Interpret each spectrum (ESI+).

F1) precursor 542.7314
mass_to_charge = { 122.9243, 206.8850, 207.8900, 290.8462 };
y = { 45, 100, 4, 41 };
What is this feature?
Unknown.

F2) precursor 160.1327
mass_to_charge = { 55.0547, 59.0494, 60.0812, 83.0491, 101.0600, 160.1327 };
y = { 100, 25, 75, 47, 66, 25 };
annotation = ["C4H7+", "C3H7O+", "C3H10N+", "C5H7O+ (loss of C3H11NO)", "C5H9O2+ (loss of C3H9N)", "C8H18NO2+ precursor"]
What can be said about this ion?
Ion formula C8H18NO2+; adduct and structure open.

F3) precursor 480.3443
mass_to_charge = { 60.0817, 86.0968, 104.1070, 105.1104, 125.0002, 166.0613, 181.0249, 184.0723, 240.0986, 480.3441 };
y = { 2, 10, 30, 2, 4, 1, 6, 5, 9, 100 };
annotation = ["C3H10N+", "C5H12N+", "C5H14NO+", "", "C2H6O4P+", "C5H13NO3P+", "C5H10O5P+", "C5H15NO4P+", "C8H19NO5P+", "C24H51NO6P+ precursor"]
What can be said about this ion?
Ion formula C24H51NO6P+; adduct and structure open.

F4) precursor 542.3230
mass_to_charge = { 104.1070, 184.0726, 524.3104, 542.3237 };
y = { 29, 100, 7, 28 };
annotation = ["C5H14NO+", "C5H15NO4P+", "C28H47NO6P+ (loss of H2O)", "C28H49NO7P+ precursor"]
Which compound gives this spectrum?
Lipid: LPC 20:5 (C28H48NO7P, [M+H]+). Double-bond position and branching are not determined.

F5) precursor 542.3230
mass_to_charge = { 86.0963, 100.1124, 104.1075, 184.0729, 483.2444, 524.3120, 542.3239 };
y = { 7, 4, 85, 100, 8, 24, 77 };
annotation = ["C5H12N+", "", "C5H14NO+", "C5H15NO4P+", "", "C28H47NO6P+ (loss of H2O)", "C28H49NO7P+ precursor"]
What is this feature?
[M+H]+ of LPC 20:5, C28H48NO7P; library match, given at the level the spectrum supports. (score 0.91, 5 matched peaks).

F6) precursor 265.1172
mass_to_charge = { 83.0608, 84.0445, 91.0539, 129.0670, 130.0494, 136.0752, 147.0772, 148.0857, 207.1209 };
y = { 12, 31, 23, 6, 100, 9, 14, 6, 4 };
annotation = ["C4H7N2+", "C4H6NO+", "C7H7+ benzyl/tropylium", "C5H9N2O2+", "C5H8NO3+", "C8H10NO+", "C5H11N2O3+", "", ""]
What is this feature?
Level 2: Phenylacetylglutamine | C13H16N2O4 | [M+H]+ | N=C(O)CCC(N=C(O)Cc1ccccc1)C(=O)O. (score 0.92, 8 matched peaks).

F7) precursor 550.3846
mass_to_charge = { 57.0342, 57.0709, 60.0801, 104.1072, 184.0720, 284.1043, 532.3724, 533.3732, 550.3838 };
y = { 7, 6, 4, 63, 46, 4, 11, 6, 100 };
annotation = ["C3H5O+", "C4H9+", "C3H10N+", "C5H14NO+", "C5H15NO4P+", "", "C28H55NO6P+ (loss of H2O)", "", "C28H57NO7P+ precursor"]
What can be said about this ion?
LPC 20:1, C28H56NO7P, [M+H]+; lysophosphatidylcholine by its class-specific fragments.

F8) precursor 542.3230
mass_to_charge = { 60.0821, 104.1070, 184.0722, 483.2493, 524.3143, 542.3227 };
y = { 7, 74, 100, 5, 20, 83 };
annotation = ["C3H10N+", "C5H14NO+", "C5H15NO4P+", "", "C28H47NO6P+ (loss of H2O)", "C28H49NO7P+ precursor"]
Annotation?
Lipid LPC 20:5 (C28H48NO7P, [M+H]+), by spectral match. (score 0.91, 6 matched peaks).

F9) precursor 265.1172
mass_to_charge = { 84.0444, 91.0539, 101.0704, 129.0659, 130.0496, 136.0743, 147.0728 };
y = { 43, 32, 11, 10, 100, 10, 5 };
annotation = ["C4H6NO+", "C7H7+ benzyl/tropylium", "C4H9N2O+", "C5H9N2O2+", "C5H8NO3+", "C8H10NO+", ""]
Which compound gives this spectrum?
Putatively Phenylacetylglutamine (C13H16N2O4, [M+H]+): N=C(O)CCC(N=C(O)Cc1ccccc1)C(=O)O.

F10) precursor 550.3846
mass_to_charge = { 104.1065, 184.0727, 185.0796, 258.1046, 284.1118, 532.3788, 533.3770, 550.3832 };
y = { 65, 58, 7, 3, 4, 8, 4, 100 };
annotation = ["C5H14NO+", "C5H15NO4P+", "C9H13O4+", "", "", "C28H55NO6P+ (loss of H2O)", "", "C28H57NO7P+ precursor"]
Which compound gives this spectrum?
LPC 20:1, C28H56NO7P, [M+H]+; lysophosphatidylcholine by its class-specific fragments.

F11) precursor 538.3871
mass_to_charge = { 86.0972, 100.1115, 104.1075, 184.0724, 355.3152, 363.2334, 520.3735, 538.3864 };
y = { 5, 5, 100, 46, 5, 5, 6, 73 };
annotation = ["C5H12N+", "C6H14N+", "C5H14NO+", "C5H15NO4P+", "", "", "C27H55NO6P+ (loss of H2O)", "C27H57NO7P+ precursor"]
What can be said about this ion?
Fragments are those of a lysophosphatidylcholine. Mass fits LPC 19:0, C27H56NO7P, as [M+H]+.

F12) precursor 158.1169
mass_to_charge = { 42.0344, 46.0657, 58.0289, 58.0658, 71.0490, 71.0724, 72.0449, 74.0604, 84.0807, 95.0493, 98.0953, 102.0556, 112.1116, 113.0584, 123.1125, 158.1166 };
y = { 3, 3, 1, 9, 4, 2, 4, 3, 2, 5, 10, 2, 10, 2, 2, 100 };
annotation = ["C2H4N+", "C2H8N+", "C2H4NO+", "C3H8N+", "C4H7O+ (loss of C4H9NO)", "", "C3H6NO+ (loss of C5H10O)", "C3H8NO+ (loss of C5H8O)", "C5H10N+ (loss of C3H6O2)", "C6H7O+ (loss of C2H9NO)", "C6H12N+ (loss of C2H4O2)", "C4H8NO2+ (loss of C4H8)", "C7H14N+ (loss of CH2O2)", "C6H9O2+ (loss of C2H7N)", "", "C8H16NO2+ precursor"]
What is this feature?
Likely formula C8H15NO2 ([M+H]+, ion C8H16NO2+).
Chance of each structure for C8H15NO2 [M+H]+: C=CCCC(C(=O)O)N(C)C (in silico): 0.16; 3-cyclopropyl-2-(dimethylamino)propanoic acid, CN(C)C(CC1CC1)C(=O)O: 0.07; not listed: 0.77

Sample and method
Species: Homo sapiens
Mass spectrometer: 6545 Q-TOF LC/MS
Study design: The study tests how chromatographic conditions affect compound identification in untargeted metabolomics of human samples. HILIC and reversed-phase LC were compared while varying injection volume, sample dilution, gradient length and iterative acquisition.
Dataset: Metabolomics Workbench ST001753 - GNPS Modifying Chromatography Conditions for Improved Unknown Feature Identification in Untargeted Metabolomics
